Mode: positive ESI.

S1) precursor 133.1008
56.0035 (12), 77.9409 (16), 91.0538 (100, C7H7+), 95.9941 (13), 99.0816 (16), 105.0695 (24, C8H9+), 133.1005 (20, precursor)
ID: Ion formula C10H13+; adduct and structure open. May be an in-source fragment. (p = 1.00). RT = 1.7 min Energy setting: 35.

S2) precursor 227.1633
55.0539 (45, C4H7+), 67.0537 (29, C5H7+), 69.0331 (31, C4H5O+), 69.0695 (26, C5H9+), 71.0488 (29, C4H7O+), 81.0694 (23, C6H9+), 83.0851 (17, C6H11+), 93.0695 (23, C7H9+), 95.0851 (19, C7H11+), 97.0643 (17, C6H9O+), 107.0849 (27, C8H11+), 109.1006 (100, C8H13+), 121.1006 (20, C9H13+), 123.0798 (33, C8H11O+), 125.0953 (27, C8H13O+), 127.1111 (18, C8H15O+), 151.1110 (44, C10H15O+), 209.1525 (22, C13H21O2+)
ID: Ion formula C13H23O3+; adduct and structure open. (p = 1.00). RT = 2.0 min Energy setting: 35.

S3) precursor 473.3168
249.0664 (34, C13H14O3P+), 305.1288 (50, C17H22O3P+), 361.1916 (100, C21H30O3P+), 417.2542 (60, C25H38O3P+), 473.3161 (21, precursor)
ID: Ion C29H46O3P+, likely [M+H]+ of C29H45O3P; structure open. Likely class: Benzene and substituted derivatives. (p = 0.92). RT = 1.6 min Energy setting: 35.
Structure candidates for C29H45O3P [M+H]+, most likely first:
  CC(C)(C)c1ccc(OP(C)(=O)Oc2ccc(C(C)(C)C)cc2C(C)(C)C)c(C(C)(C)C)c1 (0.25)
  bis(2,4-ditert-butylphenyl) methyl phosphite, COP(Oc1ccc(C(C)(C)C)cc1C(C)(C)C)Oc1ccc(C(C)(C)C)cc1C(C)(C)C (0.14)
  Cc1cc(C(C)(C)C)c(OP(O)Oc2ccc(C(C)(C)C)cc2C(C)(C)C)c(C(C)(C)C)c1 (0.11)
  none of these (0.50)

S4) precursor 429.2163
327.1479 (5, C22H19N2O+), 341.1637 (2, C23H21N2O+), 355.1414 (1, C23H19N2O2+), 371.1390 (1), 385.1648 (1, C25H23NO3+•), 400.1774 (2, C25H24N2O3+•), 401.1844 (1, C25H25N2O3+), 413.1848 (1, C26H25N2O3+), 414.1920 (1, C26H26N2O3+•), 429.2159 (100, precursor)
ID: Ion C27H29N2O3+, likely [M+H]+ of C27H28N2O3; structure open. Likely class: Benzopyrans. (p = 0.91). RT = 2.3 min Energy setting: 35.
Structure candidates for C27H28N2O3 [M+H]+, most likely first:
  CCN=c1cc2oc3cc(NCC)c(C)cc3c(-c3ccccc3C(=O)OC)c-2cc1C (0.48)
  CCN=c1cc2oc3cc(NCC)ccc3c(-c3ccccc3C(=O)OCC)c-2cc1C (0.06)
  none of these (0.46)

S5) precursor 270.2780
57.0696 (28, C4H9+), 71.0851 (11, C5H11+), 85.0158 (4), 140.9435 (5), 158.1532 (24, C9H20NO+), 218.0313 (5), 270.2782 (100, precursor)
ID: Ion C17H36NO+, likely [M+H]+ of C17H35NO; structure open. (p = 0.96). RT = 1.7 min Energy setting: 35.
Structure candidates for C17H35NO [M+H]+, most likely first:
  N,N-bis(2-ethylhexyl)formamide, CCCCC(CC)CN(C=O)CC(CC)CCCC (0.28)
  N,N-dioctylformamide, CCCCCCCCN(C=O)CCCCCCCC (0.06)
  N-octylnonanamide, CCCCCCCCNC(=O)CCCCCCCC (0.04)
  none of these (0.62)

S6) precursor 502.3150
69.0331 (2), 69.0695 (2), 79.0538 (2, C6H7+), 81.0694 (4), 85.0643 (6, C5H9O+), 91.0537 (5, C7H7+), 93.0693 (2), 111.0798 (6), 125.0953 (2), 127.0747 (4), 133.1005 (100, C10H13+), 147.0795 (2, C10H11O+), 149.0954 (28, C10H13O+), 153.0903 (7, C9H13O2+), 171.1007 (23, C9H15O3+), 189.1113 (24, C9H17O4+), 337.1997 (9), 485.2885 (9, C29H41O6+)
ID: [M+NH4]+ of C29H40O6; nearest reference CCCc1ccc(C2OC(C(O)CO)C3OC(c4ccc(CCC)cc4)OC(CCC)C3O2)cc1, or a close isomer. Compound class: Benzenoids / Benzene and substituted derivatives. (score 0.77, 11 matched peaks). RT = 1.7 min Energy setting: 35.

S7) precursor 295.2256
67.0539 (72, C5H7+), 74.0149 (31), 81.0695 (100, C6H9+), 91.0018 (30), 91.0536 (34, C7H7+), 93.0694 (50, C7H9+), 95.0851 (74, C7H11+), 96.0378 (31), 107.0851 (47, C8H11+), 137.0954 (40, C9H13O+), 147.1157 (39, C11H15+), 151.1109 (40, C10H15O+), 172.1406 (38), 175.1474 (30, C13H19+), 191.0922 (29), 191.7762 (31), 277.1399 (35), 277.2151 (94, C18H29O2+)
ID: Ion formula C18H31O3+; adduct and structure open. (p = 1.00). RT = 1.8 min Energy setting: 35.

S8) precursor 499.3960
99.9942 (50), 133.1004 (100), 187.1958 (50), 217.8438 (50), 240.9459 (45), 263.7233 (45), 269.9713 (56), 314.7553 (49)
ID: Unknown. RT = 1.7 min Energy setting: 35.

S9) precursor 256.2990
57.0695 (5, C4H9+), 58.0648 (1, C3H8N+), 60.0804 (15, C3H10N+), 71.0851 (1, C5H11+), 85.1007 (1, C6H13+), 139.0859 (1), 256.2988 (100, precursor)
ID: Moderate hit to Trimethyltetradecylammonium, CCCCCCCCCCCCCC[N+](C)(C)C; C17H38N as [M]+. The formula is firmer than the structure. The spectrum does not place double bonds or branches. (Organonitrogen compounds). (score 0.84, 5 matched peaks). RT = 2.3 min Energy setting: 35.

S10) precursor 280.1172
57.0697 (2), 86.0350 (2), 93.9883 (2), 165.0904 (5, C10H13O2+), 175.0744 (2), 175.0983 (7), 176.0703 (3), 177.0907 (4, C11H13O2+), 191.0932 (9), 205.0850 (14, C12H13O3+), 206.1164 (7, C12H16NO2+), 219.0564 (3), 220.0598 (6, C11H10NO4+), 234.1115 (100, C13H16NO3+), 280.1169 (28, precursor)
ID: Ion C14H18NO5+, likely [M+H]+ of C14H17NO5; structure open. (p = 0.94). RT = 2.2 min Energy setting: 35.
Structure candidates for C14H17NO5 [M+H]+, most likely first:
  COc1cc2c(cc1OC)CC(=O)N(CC(=O)O)CC2 (in silico) (0.10)
  COc1cc2c(cc1OC)C1(O)COCC(=O)N1CC2 (0.04)
  none of these (0.86)

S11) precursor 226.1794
55.0541 (25, C4H7+), 67.0539 (40, C5H7+), 69.0696 (19, C5H9+), 79.0539 (39, C6H7+), 81.0694 (100, C6H9+), 83.0852 (31, C6H11+), 91.0537 (23, C7H7+), 93.0694 (38, C7H9+), 95.0850 (73, C7H11+), 107.0850 (44, C8H11+), 109.1007 (20, C8H13+), 131.0849 (48, C10H11+), 163.1476 (29, C12H19+), 173.1318 (41, C13H17+), 178.9633 (14), 206.8994 (16), 209.1529 (16, C13H21O2+), 226.1796 (19, precursor)
ID: Ion formula C13H24NO2+; adduct and structure open. (p = 1.00). RT = 1.7 min Energy setting: 35.

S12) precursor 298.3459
57.0695 (4, C4H9+), 71.0852 (1, C5H11+), 72.0803 (1, C4H10N+), 74.0959 (12, C4H12N+), 87.0435 (1), 96.8852 (1), 97.8949 (1), 129.1027 (1), 143.0703 (1), 159.9764 (1), 181.1327 (1), 298.3455 (100, precursor)
ID: Ion formula C20H44N+; adduct and structure open. Likely class: Organonitrogen compounds. (p = 1.00). RT = 2.2 min Energy setting: 35.

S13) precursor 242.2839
57.0695 (34, C4H9+), 61.9155 (7), 71.0851 (24, C5H11+), 130.1579 (10, C8H20N+), 177.0101 (6), 212.8297 (5), 223.7826 (5), 242.2832 (100, precursor)
ID: Ion formula C16H36N+; adduct and structure open. Likely class: Organonitrogen compounds. (p = 1.00). RT = 2.2 min Energy setting: 35.

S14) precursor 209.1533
55.0540 (21, C4H7+), 59.0489 (24, C3H7O+), 67.0539 (74, C5H7+), 69.0696 (30, C5H9+), 79.0538 (49, C6H7+), 81.0694 (100, C6H9+), 83.0852 (25, C6H11+), 91.0539 (25, C7H7+), 93.0694 (38, C7H9+), 95.0486 (25, C6H7O+), 95.0850 (90, C7H11+), 104.9858 (21), 107.0849 (32, C8H11+), 131.0850 (31, C10H11+), 147.1160 (27, C11H15+), 199.9690 (22), 209.1528 (21, precursor)
ID: Ion formula C13H21O2+; adduct and structure open. (p = 1.00). RT = 1.7 min Energy setting: 35.

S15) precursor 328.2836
62.0597 (100, C2H8NO+), 69.0696 (4), 71.0852 (8, C5H11+), 75.0258 (6), 83.0852 (5, C6H11+), 85.1007 (7, C6H13+), 93.0362 (14), 95.0851 (4, C7H11+), 97.1005 (6, C7H13+), 98.9836 (30), 109.1005 (5, C8H13+), 117.0726 (8), 151.1474 (3), 219.9982 (3), 265.2521 (4), 310.2726 (8, C19H36NO2+), 310.3088 (5), 311.2937 (15)
ID: Ion C19H38NO3+, likely [M+H]+ of C19H37NO3; structure open. Likely class: Organonitrogen compounds. (p = 0.96). RT = 1.8 min Energy setting: 35.

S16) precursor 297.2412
57.0696 (33, C4H9+), 67.0539 (54, C5H7+), 69.0695 (50, C5H9+), 71.0851 (40, C5H11+), 79.0538 (36, C6H7+), 81.0695 (100, C6H9+), 83.0851 (27, C6H11+), 85.0644 (32, C5H9O+), 91.0536 (22, C7H7+), 93.0694 (48, C7H9+), 95.0850 (85, C7H11+), 107.0850 (36, C8H11+), 109.1005 (20, C8H13+), 121.1006 (31, C9H13+), 133.1006 (27, C10H13+), 135.1161 (44, C10H15+), 261.2199 (24, C18H29O+), 279.2303 (89, C18H31O2+)
ID: Ion formula C18H33O3+; adduct and structure open. (p = 1.00). RT = 1.8 min Energy setting: 35.

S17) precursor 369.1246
67.0538 (4, C5H7+), 69.0695 (4, C5H9+), 91.0538 (9, C7H7+), 95.0488 (3, C6H7O+), 107.0487 (3, C7H7O+), 107.9805 (3), 109.0643 (4, C7H9O+), 109.1007 (4, C8H13+), 165.0692 (13, C13H9+), 166.0770 (19, C13H10+•), 243.0562 (4), 256.1233 (5, C20H16+•), 261.0666 (17, C14H14O3P+), 279.0762 (4, C14H16O4P+), 327.0777 (7), 360.0053 (3), 361.9444 (4), 369.1246 (100, precursor)
ID: Ion C21H22O4P+, likely [M+H]+ of C21H21O4P; structure open. Likely class: Organic phosphoric acids and derivatives. (p = 0.95). RT = 1.7 min Energy setting: 35.
Structure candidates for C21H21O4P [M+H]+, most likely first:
  Tri-o-tolyl phosphate, Cc1ccccc1OP(=O)(Oc1ccccc1C)Oc1ccccc1C (0.30)
  Tris(4-methylphenyl) phosphate, Cc1ccc(OP(=O)(Oc2ccc(C)cc2)Oc2ccc(C)cc2)cc1 (0.22)
  Tri-m-Tolyl Phosphate, Cc1cccc(OP(=O)(Oc2cccc(C)c2)Oc2cccc(C)c2)c1 (0.21)
  none of these (0.27)

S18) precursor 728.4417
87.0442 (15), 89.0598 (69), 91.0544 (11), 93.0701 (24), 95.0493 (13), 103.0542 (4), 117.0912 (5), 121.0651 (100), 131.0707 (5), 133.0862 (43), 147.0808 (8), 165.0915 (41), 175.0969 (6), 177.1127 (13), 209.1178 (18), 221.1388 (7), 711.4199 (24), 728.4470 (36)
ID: Not annotated. RT = 2.1 min Energy setting: 35.

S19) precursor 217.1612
55.0539 (63, C4H7+), 57.0695 (40, C4H9+), 58.9947 (23, C2H3S+), 62.9895 (41, CH3OS+), 69.0695 (51, C5H9+), 71.0851 (27, C5H11+), 73.0102 (20, C3H5S+), 77.0052 (59, C2H5OS+), 83.0852 (23, C6H11+), 85.1008 (24, C6H13+), 91.0208 (22, C3H7OS+), 97.1007 (37, C7H13+), 105.0363 (19, C4H9OS+), 111.1162 (16, C8H15+), 217.1613 (100, precursor)
ID: Ion C12H25OS+, likely [M+H]+ of C12H24OS; structure open. (p = 0.92). RT = 1.8 min Energy setting: 35.
Structure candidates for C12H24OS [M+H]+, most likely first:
  CCCCCCCCCCCC=S=O (in silico) (0.10)
  none of these (0.90)

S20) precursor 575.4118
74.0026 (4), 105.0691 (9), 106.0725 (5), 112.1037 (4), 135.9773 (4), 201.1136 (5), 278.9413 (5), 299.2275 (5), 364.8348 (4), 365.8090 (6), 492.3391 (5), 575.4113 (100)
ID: Unassigned. RT = 1.8 min Energy setting: 35.

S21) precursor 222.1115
65.0381 (8, C5H5+), 72.0439 (1), 93.0327 (1), 105.0693 (6, C8H9+), 121.0277 (15, C7H5O2+), 139.0383 (5, C7H7O3+), 148.0387 (2), 149.0226 (100, C8H5O3+), 204.1009 (2), 204.1373 (1), 222.1116 (41, precursor)
ID: Ion formula C12H16NO3+; adduct and structure open. (p = 1.00). RT = 2.2 min Energy setting: 35.

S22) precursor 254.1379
57.0696 (25, C4H9+), 67.0539 (28, C5H7+), 69.0331 (24, C4H5O+), 81.0331 (64, C5H5O+), 81.0696 (27, C6H9+), 87.0436 (38, C4H7O2+), 95.0850 (70, C7H11+), 96.0439 (88, C5H6NO+), 114.0544 (78, C5H8NO2+), 123.0800 (30, C8H11O+), 124.0389 (39, C6H6NO2+), 142.0493 (36, C6H8NO3+), 152.0699 (34, C8H10NO2+), 156.0648 (100, C7H10NO3+), 165.0903 (39, C10H13O2+), 193.1216 (62, C12H17O2+), 236.1272 (85, C13H18NO3+), 254.1377 (58, precursor)
ID: Ion formula C13H20NO4+; adduct and structure open. (p = 1.00). RT = 2.2 min Energy setting: 35.

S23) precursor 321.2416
81.0693 (100, C6H9+), 83.9965 (64), 107.0849 (73, C8H11+), 109.1007 (96, C8H13+), 120.9240 (60), 121.1008 (79, C9H13+), 141.9305 (65), 149.1317 (96, C11H17+), 257.9655 (73)
ID: Ion formula C20H33O3+; adduct and structure open. (p = 0.94). RT = 1.7 min Energy setting: 35.

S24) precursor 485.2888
81.0694 (1), 85.0643 (2), 91.0537 (16, C7H7+), 105.0693 (4, C8H9+), 111.0798 (2, C7H11O+), 127.0747 (1), 133.1005 (100, C10H13+), 147.0797 (4, C10H11O+), 149.0954 (7, C10H13O+), 153.0902 (2, C9H13O2+), 171.1007 (3), 189.1113 (2)
ID: C29H40O6, [M+H]+: CCCc1ccc(C2OC(C(O)CO)C3OC(c4ccc(CCC)cc4)OC(CCC)C3O2)cc1 or an isomer (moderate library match). Class: Benzenoids > Benzene and substituted derivatives. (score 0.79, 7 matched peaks). RT = 1.7 min Energy setting: 35.

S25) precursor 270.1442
59.0487 (5, C3H7O+), 70.0647 (11, C4H8N+), 71.0853 (2), 72.0804 (89, C4H10N+), 89.0593 (4, C4H9O2+), 103.0748 (5, C5H11O2+), 112.0748 (3), 114.0544 (18, C5H8NO2+), 126.0543 (4), 128.0703 (2), 129.1016 (100, C6H13N2O+), 139.0860 (2), 142.0492 (8, C6H8NO3+), 143.1170 (3), 181.0603 (3), 199.0707 (3), 252.1331 (9, C12H18N3O3+), 270.1441 (6, precursor)
ID: Ion C12H20N3O4+, likely [M+H]+ of C12H19N3O4; structure open. (p = 0.91). RT = 2.2 min Energy setting: 35.

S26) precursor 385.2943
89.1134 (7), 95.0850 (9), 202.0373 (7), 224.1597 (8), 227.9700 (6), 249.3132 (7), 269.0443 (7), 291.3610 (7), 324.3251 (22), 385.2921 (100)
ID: Not annotated. RT = 1.7 min Energy setting: 35.

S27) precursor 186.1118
55.0539 (5, C4H7+), 57.0695 (6, C4H9+), 58.9065 (5), 68.0492 (8, C4H6N+), 70.0648 (5, C4H8N+), 72.0804 (9, C4H10N+), 82.0647 (37, C5H8N+), 86.8674 (5), 97.0278 (10, C5H5O2+), 114.8886 (4), 142.0666 (5), 168.1014 (11, C9H14NO2+), 186.1117 (100, precursor)
ID: Ion formula C9H16NO3+; adduct and structure open. (p = 1.00). RT = 2.3 min Energy setting: 35.

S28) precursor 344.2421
67.0539 (26, C5H7+), 69.0694 (13, C5H9+), 76.0389 (49, C2H6NO2+), 79.0540 (14, C6H7+), 81.0697 (25, C6H9+), 89.0593 (100), 93.0696 (15, C7H9+), 95.0851 (15, C7H11+), 107.0849 (12, C8H11+), 109.1007 (24, C8H13+), 120.1244 (12), 133.0853 (73), 135.1161 (16, C10H15+), 177.1116 (16), 233.1896 (23, C16H25O+), 251.1998 (47, C16H27O2+), 326.2318 (24, C18H32NO4+), 327.2001 (42)
ID: Ion C18H34NO5+, likely [M+H]+ of C18H33NO5; structure open. (p = 0.85). RT = 2.3 min Energy setting: 35.
Structure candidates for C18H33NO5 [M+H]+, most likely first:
  O=C(O)CNC(=O)CCCCCCCCC(=O)CCCCCCO (in silico) (0.18)
  none of these (0.82)

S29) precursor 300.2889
57.0696 (14, C4H9+), 57.0710 (5), 62.0597 (100, C2H8NO+), 71.0852 (10, C5H11+), 81.0694 (4, C6H9+), 89.0593 (12), 95.0215 (3), 95.0850 (9, C7H11+), 121.0642 (7), 133.0854 (7), 149.0954 (10), 240.7367 (4), 282.2780 (8, C18H36NO+), 283.1745 (4), 283.2625 (16, C18H35O2+), 300.2889 (24, precursor)
ID: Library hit: Palmitoylethanolamide; C18H37NO2; [M+H]+; CCCCCCCCCCCCCCCC(=O)NCCO. Chain, branch and double-bond positions are not determined. Class: Carboximidic acids and derivatives. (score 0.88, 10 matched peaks). RT = 1.8 min Energy setting: 35.

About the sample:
Sample origin: Homo sapiens
Instrument: Obitrap ID-X Tribrid
Clinical group: deceased body donor
Time: 834 days post-mortem
Method: HILIC, positive ESI, metabolomics
Decomposition stage: Skeletonised
Material: tibial bone
Project: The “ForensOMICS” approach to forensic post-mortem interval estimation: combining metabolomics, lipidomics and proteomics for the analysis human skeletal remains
